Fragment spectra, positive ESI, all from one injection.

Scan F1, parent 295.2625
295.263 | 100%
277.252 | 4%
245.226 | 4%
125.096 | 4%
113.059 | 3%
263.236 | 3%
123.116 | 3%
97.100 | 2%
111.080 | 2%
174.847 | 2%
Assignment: The ion is C19H35O2+. Observed at 1658 s.
Peak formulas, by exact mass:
  295.263: C19H35O2+ (precursor)
  277.252: C19H33O+ (loss of H2O)
  263.236: C18H31O+ (loss of CH4O)
  245.226: C18H29+ (loss of CH6O2)
  125.096: C8H13O+ (loss of C11H22O)
  123.116: C9H15+ (loss of C10H20O2)
  113.059: C6H9O2+ (loss of C13H26)
  111.080: C7H11O+ (loss of C12H24O)
  97.100: C7H13+ (loss of C12H22O2)

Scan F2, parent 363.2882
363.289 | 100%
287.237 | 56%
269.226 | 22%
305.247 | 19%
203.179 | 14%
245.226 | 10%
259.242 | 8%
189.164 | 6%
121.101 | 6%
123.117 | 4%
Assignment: The ion is C23H39O3+. Likely class: Fatty Acyls. Observed at 1548 s.
Peak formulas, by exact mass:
  363.289: C23H39O3+ (precursor)
  305.247: C20H33O2+ (loss of C3H6O)
  287.237: C20H31O+ (loss of C3H8O2)
  269.226: C20H29+ (loss of C3H10O3)
  259.242: C19H31+ (loss of C4H8O3)
  245.226: C18H29+ (loss of C5H10O3)
  203.179: C15H23+ (loss of C8H16O3)
  189.164: C14H21+ (loss of C9H18O3)
  123.117: C9H15+
  121.101: C9H13+

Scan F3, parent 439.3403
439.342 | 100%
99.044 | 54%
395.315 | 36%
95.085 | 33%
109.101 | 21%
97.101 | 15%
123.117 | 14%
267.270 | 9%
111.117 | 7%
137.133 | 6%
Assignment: Formula only (level 4): C26H46O5, [M+H]+. Observed at 1440 s.
Peak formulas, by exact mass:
  439.342: C26H47O5+ (precursor)
  395.315: C24H43O4+ (loss of C2H4O)
  137.133: C10H17+
  123.117: C9H15+
  111.117: C8H15+
  109.101: C8H13+
  99.044: C5H7O2+
  97.101: C7H13+
  95.085: C7H11+

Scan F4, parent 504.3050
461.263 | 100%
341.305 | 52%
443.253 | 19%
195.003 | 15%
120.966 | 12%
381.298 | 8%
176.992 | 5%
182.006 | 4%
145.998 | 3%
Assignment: C23H48NO7P, seen as [M+Na]+: LPE 18:0. Compound class: lysophosphatidylethanolamine. Observed at 1460 s.
Peak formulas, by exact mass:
  461.263: C21H43NaO7P+ (loss of C2H5N)
  443.253: C21H41NaO6P+ (loss of C2H7NO)
  381.298: C21H42NaO4+ (loss of C2H6NO3P)
  341.305: C21H41O3+ (loss of C2H7NNaO4P)
  195.003: C3H9NaO6P+
  176.992: C3H7NaO5P+
  145.998: C2H6NNaO3P+

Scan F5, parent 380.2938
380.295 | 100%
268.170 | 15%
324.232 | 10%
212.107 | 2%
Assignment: Likely formula C26H37NO ([M+H]+, ion C26H38NO+). Observed at 1626 s.
Peak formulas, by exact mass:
  380.295: C26H38NO+ (precursor)
  324.232: C22H30NO+ (loss of C4H8)
  268.170: C18H22NO+ (loss of C8H16)
  212.107: C14H14NO+ (loss of C12H24)
Ranked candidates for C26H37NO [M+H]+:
  2-phenyl-N-(2,4,6-tritert-butylphenyl)acetamide, CC(C)(C)c1cc(C(C)(C)C)c(NC(=O)Cc2ccccc2)c(C(C)(C)C)c1, p=22%
  Cc1ccc(C(=O)Nc2c(C(C)(C)C)cc(C(C)(C)C)cc2C(C)(C)C)cc1 (in silico), p=4%
  not listed, p=74%

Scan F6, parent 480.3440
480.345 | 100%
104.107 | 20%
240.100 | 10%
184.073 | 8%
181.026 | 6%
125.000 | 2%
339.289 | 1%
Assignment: Likely formula C24H50NO6P ([M+H]+, ion C24H51NO6P+). Likely class: Glycerophospholipids. Observed at 1269 s.
Peak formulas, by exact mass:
  480.345: C24H51NO6P+ (precursor)
  339.289: C21H39O3+ (loss of C3H12NO3P)
  240.100: C8H19NO5P+
  184.073: C5H15NO4P+
  181.026: C5H10O5P+
  125.000: C2H6O4P+
  104.107: C5H14NO+

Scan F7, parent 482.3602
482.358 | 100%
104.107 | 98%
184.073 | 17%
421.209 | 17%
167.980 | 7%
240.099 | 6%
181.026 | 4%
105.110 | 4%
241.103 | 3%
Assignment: LPC O-16:0, C24H52NO6P, [M+H]+ (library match). Class: ether lysophosphatidylcholine. Observed at 1308 s.
Peak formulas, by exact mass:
  482.358: C24H53NO6P+ (precursor)
  240.099: C8H19NO5P+
  184.073: C5H15NO4P+
  181.026: C5H10O5P+
  104.107: C5H14NO+

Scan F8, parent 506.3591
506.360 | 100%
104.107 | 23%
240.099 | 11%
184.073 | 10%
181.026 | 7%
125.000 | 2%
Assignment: [M+H]+ of LPC O-18:2, C26H52NO6P. Observed at 1327 s.
Peak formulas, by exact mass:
  506.360: C26H53NO6P+ (precursor)
  240.099: C8H19NO5P+
  184.073: C5H15NO4P+
  181.026: C5H10O5P+
  125.000: C2H6O4P+
  104.107: C5H14NO+

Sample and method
Sample origin: Papio anubis
Mass spectrometer: LTQ Orbitrap Velos (Thermo Scientific)
Study design: Study of how moderate maternal nutrient restriction causing intrauterine growth restriction affects fetal baboon cardiac tissue. Lipidomics of fetal heart tissue was done, with fetuses from control-fed or 70% diet-restricted mothers.
Preparation in this study: Lipid extraction from fetal left ventricle tissue; nanoACQUITY UPLC HSS T3 reverse-phase column, positive ESI, LTQ Orbitrap Velos, m/z 200-2000.
Material: fetal cardiac tissue
Dataset: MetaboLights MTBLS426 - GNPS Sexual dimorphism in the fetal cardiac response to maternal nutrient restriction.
